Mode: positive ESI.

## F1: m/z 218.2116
218.211; 1.000 "C12H28NO2+ precursor"
88.076; 0.141
70.065; 0.119
176.972; 0.111
153.937; 0.104
106.086; 0.085
135.927; 0.062
57.070; 0.062 "C4H9+"
128.950; 0.059
194.982; 0.057
200.200; 0.053 "C12H26NO+ (H2O lost)"
102.092; 0.039
94.900; 0.029
66.092; 0.021
55.935; 0.020
Call: The ion is C12H28NO2+. Likely class: Fatty Acyls. Estimated probability 1.00. Observed at 283 s.

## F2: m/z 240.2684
240.268; 1.000 "C16H34N+ precursor"
58.065; 0.496 "C3H8N+"
70.065; 0.205 "C4H8N+"
187.150; 0.051
192.773; 0.049
136.839; 0.043
74.907; 0.040
70.972; 0.038
89.906; 0.038
91.060; 0.037
Call: The ion is C16H34N+. Estimated probability 0.97. Observed at 405 s.

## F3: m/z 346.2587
76.039; 1.000 "C2H6NO2+"
310.237; 0.644 "C18H32NO3+ (2 H2O lost)"
81.070; 0.327 "C6H9+"
95.085; 0.287 "C7H11+"
67.054; 0.192 "C5H7+"
235.205; 0.166 "C16H27O+"
217.195; 0.154 "C16H25+"
328.248; 0.142 "C18H34NO4+ (H2O lost)"
109.101; 0.134 "C8H13+"
58.065; 0.113 "C3H8N+"
121.101; 0.094 "C9H13+"
93.070; 0.081 "C7H9+"
107.085; 0.076 "C8H11+"
135.117; 0.075 "C10H15+"
83.085; 0.072 "C6H11+"
69.070; 0.071 "C5H9+"
55.054; 0.070 "C4H7+"
79.054; 0.055 "C6H7+"
161.133; 0.053 "C12H17+"
123.117; 0.050 "C9H15+"
57.070; 0.046 "C4H9+"
296.976; 0.045
271.267; 0.040
Call: Ion C18H36NO5+, likely [M+H]+ of C18H35NO5; structure open. Likely class: Carboxylic acids and derivatives. Estimated probability 0.99. Observed at 315 s.

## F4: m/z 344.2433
76.039; 1.000
95.085; 0.735 "C7H11+"
81.070; 0.638 "C6H9+"
251.200; 0.621 "C16H27O2+ (C2H7NO3 lost)"
326.232; 0.601 "C18H32NO4+ (H2O lost)"
67.054; 0.551 "C5H7+"
109.101; 0.514 "C8H13+"
308.221; 0.325 "C18H30NO3+ (2 H2O lost)"
93.070; 0.291 "C7H9+"
55.054; 0.223 "C4H7+"
79.054; 0.208 "C6H7+"
233.190; 0.203 "C16H25O+"
107.086; 0.200 "C8H11+"
121.101; 0.199 "C9H13+"
69.070; 0.192 "C5H9+"
215.179; 0.171 "C16H23+"
135.117; 0.167 "C10H15+"
280.227; 0.152 "C17H30NO2+ (CH2O2 + H2O lost)"
123.117; 0.135 "C9H15+"
83.085; 0.119 "C6H11+"
149.132; 0.104 "C11H17+"
159.116; 0.091 "C12H15+"
133.101; 0.091 "C10H13+"
97.101; 0.087 "C7H13+"
131.086; 0.086 "C10H11+"
269.210; 0.084
119.085; 0.073 "C9H11+"
145.101; 0.062 "C11H13+"
Call: Level 3: related to the [M+H]+ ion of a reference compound, O=C(O)CCCCCCCCCCC(=O)CCCCC(=O)O, with +CH3N (+29.0265 Da). (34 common, 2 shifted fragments) Likely C18H33NO5, observed as [M+H]+. The scaffold is a hypothesis. Observed at 282 s.

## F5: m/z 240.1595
81.070; 1.000 "C6H9+"
76.039; 0.796 "C2H6NO2+"
147.117; 0.525 "C11H15+ (C2H7NO3 lost)"
67.054; 0.449 "C5H7+"
105.070; 0.349 "C8H9+"
165.128; 0.306 "C11H17O+ (C2H5NO2 lost)"
240.159; 0.270 "C13H22NO3+ precursor"
79.054; 0.216 "C6H7+"
95.085; 0.214 "C7H11+"
194.154; 0.209 "C12H20NO+ (CH2O2 lost)"
119.085; 0.196 "C9H11+"
93.070; 0.165 "C7H9+"
107.086; 0.144 "C8H11+"
121.101; 0.134 "C9H13+"
57.034; 0.100 "C3H5O+"
123.117; 0.100 "C9H15+"
69.070; 0.094 "C5H9+"
71.049; 0.083 "C4H7O+"
97.065; 0.078 "C6H9O+"
55.055; 0.074 "C4H7+"
152.017; 0.057
123.081; 0.053 "C8H11O+"
89.059; 0.049
95.049; 0.046 "C6H7O+"
91.066; 0.043
109.065; 0.043 "C7H9O+"
205.205; 0.041
91.060; 0.036
Call: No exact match. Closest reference: 3-hydroxydecanoyl glycine, CCCCCCCC(O)CC(=O)NCC(=O)O ([M+H-H2O]+ 228.1594), shifted by +12.0000 (+C). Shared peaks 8, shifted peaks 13. That gives C13H22NO3+. The link is tentative. Observed at 315 s.

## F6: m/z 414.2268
119.085; 1.000 "C9H11+"
107.085; 0.143 "C8H11+"
135.080; 0.110 "C9H11O+"
133.065; 0.046 "C9H9O+"
91.068; 0.033
91.054; 0.031
237.154; 0.024
97.922; 0.021
Call: Ion C24H32NO5+, likely [M+NH4]+ of C24H28O5; structure open. Estimated probability 0.93. Observed at 449 s.

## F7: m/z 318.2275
76.039; 1.000 "C2H6NO2+"
282.206; 0.577 "C16H28NO3+ (2 H2O lost)"
95.085; 0.297 "C7H11+"
189.164; 0.285 "C14H21+"
81.070; 0.272 "C6H9+"
207.174; 0.269 "C14H23O+"
67.054; 0.253 "C5H7+"
109.101; 0.212 "C8H13+"
133.101; 0.115 "C10H13+"
107.086; 0.097 "C8H11+"
300.216; 0.097 "C16H30NO4+ (H2O lost)"
93.070; 0.096 "C7H9+"
123.116; 0.089 "C9H15+"
55.054; 0.088 "C4H7+"
91.060; 0.083
91.054; 0.082 "C7H7+"
105.069; 0.073 "C8H9+"
79.054; 0.061 "C6H7+"
161.132; 0.059 "C12H17+"
69.070; 0.059 "C5H9+"
147.117; 0.052 "C11H15+"
97.065; 0.048 "C6H9O+"
97.101; 0.048 "C7H13+"
119.086; 0.044 "C9H11+"
83.085; 0.042 "C6H11+"
205.947; 0.042
121.101; 0.038
231.270; 0.036
Call: Ion C16H32NO5+, likely [M+H]+ of C16H31NO5; structure open. Likely class: Carboxylic acids and derivatives. Estimated probability 0.96. Observed at 287 s.

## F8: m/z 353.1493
190.050; 1.000 "C10H8NO3+"
172.039; 0.287 "C10H6NO2+"
353.145; 0.218
335.139; 0.155 "C20H19N2O3+ (H2O lost)"
144.044; 0.081 "C9H6NO+"
164.107; 0.077 "C10H14NO+"
210.148; 0.057
116.049; 0.046 "C8H6N+"
228.160; 0.034
134.883; 0.031
267.986; 0.030
56.020; 0.023
Call: Tentative composition C20H21N2O4+. Likely class: Benzene and substituted derivatives. Estimated probability 0.53. Observed at 378 s.

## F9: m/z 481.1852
293.153; 1.000 "C20H21O2+"
205.065; 0.529
313.159; 0.352
265.158; 0.250 "C19H21O+"
275.142; 0.245 "C20H19O+"
109.101; 0.179 "C8H13+"
171.080; 0.174 "C12H11O+"
185.059; 0.148 "C12H9O2+"
107.085; 0.147 "C8H11+"
251.142; 0.109 "C18H19O+"
155.086; 0.106
260.118; 0.094
359.144; 0.088
339.289; 0.088
293.121; 0.075
165.071; 0.063
159.063; 0.059 "C8H12FS+"
340.292; 0.058
245.098; 0.054
321.147; 0.050
295.148; 0.049
185.044; 0.046
201.074; 0.044 "C10H14FOS+"
328.001; 0.043
177.071; 0.042
407.148; 0.041
109.126; 0.039
172.015; 0.036
Call: Ion C25H31F2O5S+, likely [M+H]+ of C25H30F2O5S; structure open. Likely class: Steroids and steroid derivatives. Estimated probability 0.95. Observed at 414 s.
Candidates for C25H30F2O5S [M+H]+, with the chance of each: CCC(=O)OC1(C(=O)SCF)C(C)CC2C3CCC4=CC(=O)C=CC4(C)C3(F)C(=O)CC21C: 11% | CCC(=O)OC1(C(=O)SCF)C(C)CC2C3CC(F)=C4CC(=O)C=CC4(C)C34OC4CC21C: 8% | not listed: 81%

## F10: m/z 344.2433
76.039; 1.000 "C2H6NO2+"
67.054; 0.631 "C5H7+"
251.200; 0.570 "C16H27O2+ (C2H7NO3 lost)"
81.070; 0.518 "C6H9+"
95.085; 0.451 "C7H11+"
326.232; 0.442 "C18H32NO4+ (H2O lost)"
109.101; 0.346 "C8H13+"
55.055; 0.292 "C4H7+"
93.070; 0.286 "C7H9+"
79.054; 0.275 "C6H7+"
121.101; 0.262 "C9H13+"
107.085; 0.244 "C8H11+"
69.070; 0.230 "C5H9+"
308.222; 0.205
240.160; 0.192
125.096; 0.183 "C8H13O+"
233.190; 0.173 "C16H25O+"
147.117; 0.168
97.101; 0.158 "C7H13+"
135.117; 0.147 "C10H15+"
105.070; 0.142
139.112; 0.111 "C9H15O+"
215.180; 0.104
55.018; 0.100 "C3H3O+"
71.049; 0.099 "C4H7O+"
201.148; 0.096
280.227; 0.093 "C17H30NO2+ (CH2O2 + H2O lost)"
83.085; 0.085 "C6H11+"
Call: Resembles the [M+H]+ spectrum of 3-hydroxyhexadecanoyl glycine (CCCCCCCCCCCCCC(O)CC(=O)NCC(=O)O, m/z 330.2639); the precursor differs by +O -H2. 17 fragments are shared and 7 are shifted. That gives C18H33NO5 ([M+H]+). The formula is firmer than the structure. Observed at 335 s.

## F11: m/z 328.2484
76.039; 1.000 "C2H6NO2+"
310.237; 0.306 "C18H32NO3+ (H2O lost)"
95.086; 0.254 "C7H11+"
81.070; 0.246 "C6H9+"
67.054; 0.162 "C5H7+"
109.101; 0.126 "C8H13+"
328.248; 0.124 "C18H34NO4+ precursor"
69.070; 0.119 "C5H9+"
217.195; 0.098 "C16H25+"
235.204; 0.096
93.070; 0.087 "C7H9+"
121.102; 0.063 "C9H13+"
55.054; 0.053 "C4H7+"
133.102; 0.051 "C10H13+"
135.117; 0.051 "C10H15+"
83.086; 0.048 "C6H11+"
256.982; 0.038
79.054; 0.036 "C6H7+"
107.086; 0.035 "C8H11+"
235.929; 0.030
57.070; 0.029 "C4H9+"
91.054; 0.029 "C7H7+"
73.029; 0.027
63.011; 0.027
55.959; 0.023
Call: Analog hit: 3-hydroxyhexadecanoyl glycine | CCCCCCCCCCCCCC(O)CC(=O)NCC(=O)O | [M+H]+ | delta -2.0157 | -H2. (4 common, 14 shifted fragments) Likely C18H33NO4, observed as [M+H]+. Suggests two fewer hydrogens (one more ring or double bond). The formula is firmer than the structure. Observed at 315 s.

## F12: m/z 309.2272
59.049; 1.000 "C3H7O+"
263.081; 0.185
117.091; 0.178 "C6H13O2+"
57.034; 0.056 "C3H5O+"
175.132; 0.035
59.930; 0.026
270.959; 0.024
183.214; 0.021
91.009; 0.020
Call: Ion C15H33O6+, likely [M+H]+ of C15H32O6; structure open. Likely class: Organooxygen compounds. Estimated probability 0.96. Observed at 301 s.
Candidates for C15H32O6 [M+H]+, with the chance of each: PPG (5), CC(O)COC(C)COC(C)COC(C)COC(C)CO: 11% | OCCCOCCCOCCCOCCCOCCCO: 5% | not listed: 84%

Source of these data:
Organism or sample type: Homo sapiens
Mass spectrometer: Q Exactive
Treatment: before Trikafta
Clinical group: cystic fibrosis
Title: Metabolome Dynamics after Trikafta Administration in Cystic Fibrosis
Tags: Cystic fibrosis, TRIKAFTA
Repository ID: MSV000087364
